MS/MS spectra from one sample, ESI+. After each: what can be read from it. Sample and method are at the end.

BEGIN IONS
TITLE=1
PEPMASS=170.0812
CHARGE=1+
58.066 47 C3H8N+
59.050 2
69.034 1
89.071 1
100.112 7
107.086 1
125.107 3
126.055 2
126.091 100 C7H12NO+ (CO2 lost)
127.095 1
144.102 23
151.087 2
154.086 11
170.081 2 C8H12NO3+ precursor
END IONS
Ion C8H12NO3+, likely [M+H]+ of C8H11NO3; structure open. tR 54 s.

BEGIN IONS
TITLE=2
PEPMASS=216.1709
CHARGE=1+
81.034 3
126.091 100 C7H12NO+ (C3H10N2O lost)
127.095 8
154.086 59
155.090 5
171.113 10 C8H15N2O2+ (C2H7N lost)
172.116 1
END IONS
The ion is C10H22N3O2+. tR 48 s.

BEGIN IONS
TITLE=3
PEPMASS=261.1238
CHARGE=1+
58.066 6 C3H8N+
74.097 5 C4H12N+
80.948 5
99.080 5 C6H11O+
125.072 4 C6H9N2O+
126.055 6 C6H8NO2+
141.093 5
144.081 100 C10H10N+
145.084 9
200.201 9
201.765 4
216.047 6
243.113 10 C14H15N2O2+ (H2O lost)
261.123 10 C14H17N2O3+ precursor
END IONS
Ion C14H17N2O3+, likely [M+H]+ of C14H16N2O3; structure open. Class: Indoles and derivatives. tR 177 s.

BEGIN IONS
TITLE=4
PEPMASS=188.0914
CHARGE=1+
80.050 10 C5H6N+
81.034 46 C5H5O+
81.070 12 C6H9+
94.065 19 C6H8N+ (C2H6O4 lost)
95.049 8 C6H7O+ (C2H7NO3 lost)
111.081 8 C7H11O+ (CH3NO3 lost)
114.091 28 C6H12NO+ (C2H2O3 lost)
125.096 10
128.071 11 C6H10NO2+ (C2H4O2 lost)
142.086 100 C7H12NO2+ (CH2O2 lost)
153.091 8
160.075 10
170.081 9 C8H12NO3+ (H2O lost)
188.092 18 C8H14NO4+ precursor
END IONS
Ion C8H14NO4+, likely [M+H]+ of C8H13NO4; structure open. tR 45 s.

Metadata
Species: Homo sapiens
Mass spectrometer: Q Exactive
Material: human milk
